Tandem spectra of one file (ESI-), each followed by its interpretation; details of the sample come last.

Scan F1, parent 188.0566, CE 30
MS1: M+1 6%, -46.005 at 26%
88.0403:100[C3H6NO2- (loss of C4H4O3)] 144.0665:72[C6H10NO3- (loss of CO2)] 128.0352:65[C5H6NO3- (loss of C2H4O2)] 102.0560:61[C4H8NO2- (loss of C3H2O3)] 188.0566:56[precursor] 72.0455:53[C3H6NO- (loss of C4H4O4)] 170.0459:40[C7H8NO4- (loss of H2O)] 73.0294:32[C3H5O2- (loss of C4H5NO3)] 144.1030:29 115.0033:27[C4H3O4- (loss of C3H7NO)] 59.0138:22[C2H3O2- (loss of C5H7NO3)] 126.0560:22[C6H8NO2- (loss of CH2O3)] 100.0768:17[C5H10NO- (loss of C2O4)] 146.0826:16 114.0195:16[C4H4NO3- (loss of C3H6O2)] 74.0246:10[C2H4NO2- (loss of C5H6O3)] 96.9931:9[C4HO3- (loss of C3H9NO2)] 100.0403:9[C4H6NO2- (loss of C3H4O3)] 85.0294:8[C4H5O2- (loss of C3H5NO3)] 146.0460:7[C5H8NO4- (loss of C2H2O)] 71.0137:6[C3H3O2- (loss of C4H7NO3)] 129.0194:6[C5H5O4- (loss of C2H5NO)]
-> Composition C7H10NO5-; not identified further. Class: Carboxylic acids and derivatives. RT = 1.6 min

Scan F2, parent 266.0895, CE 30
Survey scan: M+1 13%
150.0421:100[C5H4N5O- (loss of C5H8O3)] 266.0894:94[precursor] 135.0313:22[C5H3N4O- (loss of C5H9NO3)] 133.0154:11 176.0573:11[C7H6N5O- (loss of C3H6O3)] 126.0307:3
-> Composition C10H12N5O4-; not identified further. Class: Purine nucleosides. RT = 1.6 min

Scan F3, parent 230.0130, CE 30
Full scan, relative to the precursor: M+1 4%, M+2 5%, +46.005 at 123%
108.0455:100[C6H6NO- (loss of C2H2O4S)] 86.0247:79[C3H4NO2- (loss of C5H4O3S)] 186.0224:75[C7H8NO3S- (loss of CO2)] 116.0715:75 152.0349:63[C7H6NO3- (loss of CH2O2S)] 142.0333:50[C6H8NOS- (loss of C2O4)] 230.0122:41[precursor] 96.0455:30[C5H6NO- (loss of C3H2O4S)] 213.0883:21 114.0016:18[C4H4NOS- (loss of C4H4O4)] 142.9806:18[C5H3O3S- (loss of C3H5NO2)] 98.9912:15[C4H3OS- (loss of C4H5NO4)] 102.9486:14 113.0353:14 151.0399:12[C8H7O3- (loss of HNO2S)] 196.0613:11 204.0330:10 187.1091:9 186.0756:9 146.0461:9 169.0981:8 73.0116:7[C3H5S- (loss of C5H3NO5)]
-> Composition C8H8NO5S-; not identified further. Class: Carboxylic acids and derivatives. RT = 1.6 min

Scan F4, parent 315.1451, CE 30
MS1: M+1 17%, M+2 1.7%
315.1449:100[precursor] 75.0087:69[C2H3O3-] 72.9930:5[C2HO3-] 138.0189:2 191.1073:2 271.1515:2 139.9189:1
-> Composition C15H23O7-; not identified further. RT = 1.9 min

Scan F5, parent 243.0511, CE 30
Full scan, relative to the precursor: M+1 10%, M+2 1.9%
87.0087:100[C3H3O3- (loss of C7H8O4)] 131.0822:20 201.1247:20 111.0452:10[C6H7O2- (loss of C4H4O5)] 173.1045:10 171.1139:10 143.1190:9 130.0512:9 157.1347:7 181.1346:6 93.0344:6[C6H5O- (loss of C4H6O6)] 243.0502:5[precursor] 68.9411:4 226.1202:4 155.0350:3 195.0657:3
-> C10H11O7-; most likely C10H12O7 as [M-H]-. No structure assigned. RT = 2.1 min.
Chance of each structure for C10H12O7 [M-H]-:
- C=C(OC1CC(C(=O)O)=CC(O)C1O)C(=O)O, p=44%
- C=C(OC1C=C(C(=O)O)C(O)CC1O)C(=O)O, p=7%
- CC(=O)C(=O)OC1=C(C)C(=O)OC1C(O)CO, p=4%
- other, p=45%

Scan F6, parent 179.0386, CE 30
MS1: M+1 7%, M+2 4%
77.0066:100[C2H5OS- (loss of C4H6O3)] 91.0221:23[C3H7OS- (loss of C3H4O3)] 179.0380:22[precursor] 134.9878:19 90.9979:7 87.0084:7[C3H3O3- (loss of C3H8OS)] 74.9908:4 71.0136:3 59.0138:3 101.0238:3 87.0448:2
-> C6H11O4S-; most likely C6H12O4S as [M-H]-. No structure assigned. RT = 2.2 min.
Chance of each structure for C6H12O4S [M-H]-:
- 2-hydroxy-3-(2-hydroxyethylsulfanyl)-2-methylpropanoic acid, CC(O)(CSCCO)C(=O)O, p=14%
- 2-hydroxy-4-(2-hydroxyethylsulfanyl)butanoic acid, O=C(O)C(O)CCSCCO, p=12%
- O=C(O)C(O)CSCCCO (in silico), p=5%
- other, p=69%

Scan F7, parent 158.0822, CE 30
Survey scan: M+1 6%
158.0821:100[precursor] 86.0609:77[C4H8NO- (loss of C3H4O2)] 116.0716:75[C5H10NO2- (loss of C2H2O)] 88.0402:73[C3H6NO2- (loss of C4H6O)] 114.0922:50[C6H12NO- (loss of CO2)] 87.0449:30[C4H7O2- (loss of C3H5NO)] 71.0138:19[C3H3O2- (loss of C4H9NO)] 130.9831:17 58.0297:10[C2H4NO- (loss of C5H8O2)]
-> Composition C7H12NO3-; not identified further. Class: Carboxylic acids and derivatives. RT = 3.0 min

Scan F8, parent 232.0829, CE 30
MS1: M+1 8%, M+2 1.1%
116.0715:100[C5H10NO2- (loss of C4H4O4)] 232.0820:73[precursor] 188.0930:34[C8H14NO4- (loss of CO2)] 115.0039:31[C4H3O4- (loss of C5H11NO2)] 117.0553:27[C5H9O3- (loss of C4H5NO3)] 71.0138:20[C3H3O2- (loss of C6H11NO4)] 88.0402:19[C3H6NO2- (loss of C6H8O4)] 175.9419:17 187.9420:12 69.0331:10 214.0727:10[C9H12NO5- (loss of H2O)] 116.0171:9 99.9259:9 115.9208:9 69.0364:8 71.0501:7[C4H7O- (loss of C5H7NO5)] 144.9233:6 204.9227:6 93.1260:5
-> Composition C9H14NO6-; not identified further. Class: Carboxylic acids and derivatives. RT = 3.2 min

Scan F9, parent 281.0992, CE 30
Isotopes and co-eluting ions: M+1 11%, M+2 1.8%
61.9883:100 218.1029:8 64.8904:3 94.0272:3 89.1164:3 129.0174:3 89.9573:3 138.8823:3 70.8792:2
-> Composition C9H17N2O8-; not identified further. RT = 3.3 min

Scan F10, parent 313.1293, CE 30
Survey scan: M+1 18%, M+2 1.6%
313.1292:100[precursor] 75.0087:71[C2H3O3-] 72.9929:5[C2HO3-] 179.0711:3 207.1035:2 91.0044:2
-> C15H21O7-; most likely C15H22O7 as [M-H]-. No structure assigned. RT = 3.4 min

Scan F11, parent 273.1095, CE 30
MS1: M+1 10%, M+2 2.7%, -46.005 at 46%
157.0980:100[C7H13N2O2- (loss of C4H4O4)] 273.1089:99[precursor] 115.0035:36[C4H3O4- (loss of C7H14N2O2)] 88.0402:34[C3H6NO2- (loss of C8H11NO4)] 158.0823:28[C7H12NO3- (loss of C4H5NO3)] 71.0137:26[C3H3O2-] 115.0876:21[C5H11N2O- (loss of C6H6O5)] 229.1194:19[C10H17N2O4- (loss of CO2)] 206.0460:11[C10H8NO4- (loss of CH9NO2)] 143.1188:8[C7H15N2O- (loss of C4H2O5)] 160.0406:8[C9H6NO2- (loss of C2H11NO4)] 132.0298:7[C4H6NO4- (loss of C7H11NO2)] 140.0718:6[C7H10NO2- (loss of C4H7NO4)] 116.0719:5[C5H10NO2- (loss of C6H7NO4)] 187.1080:4[C8H15N2O3- (loss of C3H2O3)] 158.1016:4
-> Composition C11H17N2O6-; not identified further. RT = 3.9 min

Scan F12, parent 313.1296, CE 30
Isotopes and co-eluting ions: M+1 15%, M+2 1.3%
75.0087:100[C2H3O3-] 313.1294:83[precursor] 72.9929:5[C2HO3-] 207.1023:4[C12H15O3- (loss of C3H6O4)] 179.0707:4 137.0613:2
-> C15H21O7-; most likely C15H22O7 as [M-H]-. No structure assigned. RT = 4.0 min

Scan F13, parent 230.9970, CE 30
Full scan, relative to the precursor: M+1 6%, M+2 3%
151.0399:100[C8H7O3- (loss of SO3)] 230.9967:73[precursor] 107.0500:17[C7H7O- (loss of CO5S)] 187.0070:7[C7H7O4S- (loss of CO2)] 99.9255:5 95.9523:4 80.9651:4 69.0446:4 115.9206:3 169.0867:3 69.0409:3 106.0435:3 175.9427:2 188.9479:2 73.0261:2 203.1855:2
-> C8H7O6S-; most likely C8H8O6S as [M-H]-. No structure assigned. RT = 4.2 min.
Chance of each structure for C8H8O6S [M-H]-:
- 2-[4-(sulfooxy)phenyl]acetic acid, O=C(O)Cc1ccc(OS(=O)(=O)O)cc1, p=29%
- 3-Hydroxyphenylaceitic acid sulfate, O=C(O)Cc1cccc(OS(=O)(=O)O)c1, p=4%
- other, p=67%

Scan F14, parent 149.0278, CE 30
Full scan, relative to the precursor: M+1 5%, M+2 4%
149.0275:100[precursor] 101.0241:27[C4H5O3- (loss of CH4S)] 57.0345:5[C3H5O- (loss of C2H4O2S)] 145.1528:4 54.0238:4
-> C5H9O3S-; most likely C5H10O3S as [M-H]-. No structure assigned. RT = 4.2 min.
Chance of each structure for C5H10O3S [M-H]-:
- 2-hydroxy-4-(methylthio)butanoate, CSCCC(O)C(=O)O, p=48%
- other, p=52%

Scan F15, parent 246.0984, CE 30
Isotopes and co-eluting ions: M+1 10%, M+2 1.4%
88.0402:100[C3H6NO2- (loss of C7H10O4)] 246.0979:90[precursor] 130.0508:31[C5H8NO3- (loss of C5H8O3)] 131.0713:26[C6H11O3- (loss of C4H5NO3)] 115.0033:23[C4H3O4- (loss of C6H13NO2)] 58.0298:20[C2H4NO- (loss of C8H12O5)] 130.0871:16[C6H12NO2- (loss of C4H4O4)] 132.0299:14[C4H6NO4- (loss of C6H10O2)] 202.1083:13[C9H16NO4- (loss of CO2)] 71.0138:8[C3H3O2- (loss of C7H13NO4)] 114.0194:7[C4H4NO3- (loss of C6H12O3)] 59.0138:7[C2H3O2- (loss of C8H13NO4)] 228.0875:6[C10H14NO5- (loss of H2O)] 174.0405:5[C6H8NO5- (loss of C4H8O)] 57.9454:3
-> C10H16NO6-; most likely C10H17NO6 as [M-H]-. No structure assigned. Class: Carboxylic acids and derivatives. RT = 4.3 min.
Chance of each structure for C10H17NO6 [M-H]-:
- CCCC(O)CC(=O)NC(CC(=O)O)C(=O)O (in silico), p=20%
- CC(C)C(O)CC(=O)NC(CC(=O)O)C(=O)O (in silico), p=3%
- other, p=77%

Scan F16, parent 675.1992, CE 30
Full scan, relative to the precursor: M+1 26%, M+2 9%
59.0138:100[C2H3O2-] 101.0242:72[C4H5O3-] 161.0453:66[C6H9O5-] 113.0242:65[C5H5O3-] 221.0660:55[C8H13O7-] 143.0350:53[C6H7O4-] 67.9689:47 71.0137:41[C3H3O2-] 509.1532:39 73.0295:35[C3H5O2-] 203.0565:34[C8H11O6-] 467.1389:32[C18H27O14-] 179.0562:29[C6H11O6-] 425.1304:29[C16H25O13-] 119.0348:25[C4H7O4-] 97.0292:25[C5H5O2-] 85.0292:24[C4H5O2-] 125.0240:22[C6H5O3-] 383.1182:16[C14H23O12-] 365.1088:16[C14H21O11-] 407.1206:15 551.1645:14
-> Composition C25H39O21-; not identified further. Class: Organooxygen compounds. RT = 4.4 min

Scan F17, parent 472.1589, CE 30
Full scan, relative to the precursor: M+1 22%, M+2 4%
472.1583:100[precursor] 300.1098:30[C14H14N5O3- (loss of C6H8N2O4)] 404.1570:23[C18H22N5O6- (loss of C2N2O)] 128.0353:21[C5H6NO3-] 385.1630:15[C18H21N6O4- (loss of C2HNO3)] 233.0932:11[C12H13N2O3-] 429.1518:10[C19H21N6O6- (loss of HNCO)] 221.0926:8[C11H13N2O3-] 411.1420:5[C19H19N6O5- (loss of CH3NO2)] 148.0403:5[C8H6NO2-] 275.1157:5 189.1030:5[C11H13N2O-] 163.0624:5[C7H7N4O-] 146.0459:4[C5H8NO4-] 177.1029:4[C10H13N2O-] 126.0671:4[C5H8N3O-] 136.0399:3[C7H6NO2-] 135.0564:3[C7H7N2O-] 106.0407:3[C5H4N3-] 147.0559:3[C8H7N2O-] 92.0507:3[C6H6N-] 343.1119:2
-> C20H22N7O7-; most likely C20H23N7O7 as [M-H]-. No structure assigned. Class: Carboxylic acids and derivatives. RT = 4.4 min.
Chance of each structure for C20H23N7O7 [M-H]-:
- N=c1nc(O)c2c([nH]1)N=CC(CNc1ccc(C(=O)NC(CCC(=O)O)C(=O)O)cc1)N2CO, p=14%
- CN1C(=O)c2nc(N)nc(=O)n2CC1CNc1ccc(C(=O)NC(CCC(=O)O)C(=O)O)cc1, p=7%
- Nc1nc(O)c2c(n1)NC(CNc1ccc(C(=O)NC(CCC(=O)O)C(=O)O)cc1)CN2C=O, p=4%
- other, p=75%

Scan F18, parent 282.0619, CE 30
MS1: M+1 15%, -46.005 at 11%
282.0615:100[precursor] 132.0300:54[C4H6NO4- (loss of C8H6O3)] 167.0350:51[C8H7O4- (loss of C4H5NO3)] 166.0505:41[C8H8NO3- (loss of C4H4O4)] 115.0034:36[C4H3O4- (loss of C8H9NO3)] 123.0451:35[C7H7O2- (loss of C5H5NO5)] 114.0194:30[C4H4NO3- (loss of C8H8O4)] 71.0138:14[C3H3O2-] 108.0213:13[C6H4O2-•] 88.0404:13[C3H6NO2- (loss of C9H6O5)] 69.0454:12 220.0610:12[C11H10NO4- (loss of CH2O3)] 238.0725:11[C11H12NO5- (loss of CO2)] 61.9881:7 180.8425:4 251.9792:4 206.8778:4
-> Composition C12H12NO7-; not identified further. Class: Carboxylic acids and derivatives. RT = 4.5 min

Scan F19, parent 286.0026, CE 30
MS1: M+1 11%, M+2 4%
286.0023:100[precursor] 206.0456:96[C10H8NO4- (loss of SO3)] 162.0558:87[C9H8NO2- (loss of CO5S)] 160.0400:9[C9H6NO2- (loss of CH2O5S)] 188.0350:5[C10H6NO3- (loss of H2O4S)] 61.9882:3 207.0495:3 242.0119:3 163.0598:3
-> C10H8NO7S-; most likely C10H9NO7S as [M-H]-. No structure assigned. RT = 4.6 min

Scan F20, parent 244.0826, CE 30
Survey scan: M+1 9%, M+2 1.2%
132.0300:100[C4H6NO4- (loss of C6H8O2)] 88.0402:15[C3H6NO2- (loss of C7H8O4)] 165.0553:14[C9H9O3- (loss of CH5NO3)] 115.0035:5[C4H3O4- (loss of C6H11NO2)] 121.0657:4[C8H9O- (loss of C2H5NO5)] 119.0500:4
-> C10H14NO6-; most likely C10H15NO6 as [M-H]-. No structure assigned. Class: Carboxylic acids and derivatives. RT = 4.6 min

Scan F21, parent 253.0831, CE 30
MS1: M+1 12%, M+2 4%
94.0297:100[C5H4NO- (loss of C6H9NO4)] 209.0930:33[C10H13N2O3- (loss of CO2)] 114.0561:8[C5H8NO2- (loss of C6H5NO3)] 253.0831:5[precursor] 61.9885:4 124.0403:3 66.0348:2
-> C11H13N2O5-; most likely C11H14N2O5 as [M-H]-. No structure assigned. Class: Carboxylic acids and derivatives. RT = 4.7 min

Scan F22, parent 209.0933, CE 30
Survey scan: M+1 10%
66.0348:100[C4H4N- (loss of C6H9NO3)] 94.0296:30[C5H4NO- (loss of C5H9NO2)] 165.1028:5[C9H13N2O- (loss of CO2)] 121.0292:3 67.0378:2
-> Composition C10H13N2O3-; not identified further. Class: Carboxylic acids and derivatives. RT = 4.7 min

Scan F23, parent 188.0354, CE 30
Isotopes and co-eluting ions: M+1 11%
144.0453:100[C9H6NO- (loss of CO2)] 188.0354:6[precursor] 145.0490:5 127.0759:4 143.0712:3
-> C10H6NO3-; most likely C10H7NO3 as [M-H]-. No structure assigned. RT = 4.9 min.
Chance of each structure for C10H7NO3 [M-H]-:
- Kynurenic acid, O=C(O)c1cc(=O)c2ccccc2[nH]1, p=36%
- 4-oxo-1H-quinoline-3-carboxylic acid, O=C(O)c1cnc2ccccc2c1O, p=4%
- other, p=60%

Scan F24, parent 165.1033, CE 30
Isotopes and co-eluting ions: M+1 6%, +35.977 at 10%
66.0348:100[C4H4N- (loss of C5H9NO)] 121.0294:48 94.0296:4[C5H4NO- (loss of C4H9N)] 121.0654:4[C8H9O- (loss of CH4N2)] 119.0497:3 122.0328:3 165.1034:2[precursor] 69.9469:2
-> C9H13N2O-; most likely C9H14N2O as [M-H]-. No structure assigned. RT = 4.9 min

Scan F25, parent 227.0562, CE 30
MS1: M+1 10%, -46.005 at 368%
137.0605:100[C8H9O2- (loss of C2H2O4)] 183.1136:59 181.0502:33[C9H9O4- (loss of CH2O2)] 97.0405:7 55.0007:5 95.0499:4[C6H7O- (loss of C4H4O5)] 209.1700:4 66.0349:4 213.9678:4 81.9362:4
-> Composition C10H11O6-; not identified further. RT = 4.9 min

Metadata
MS platform: Thermo Scientific Q Exactive Plus
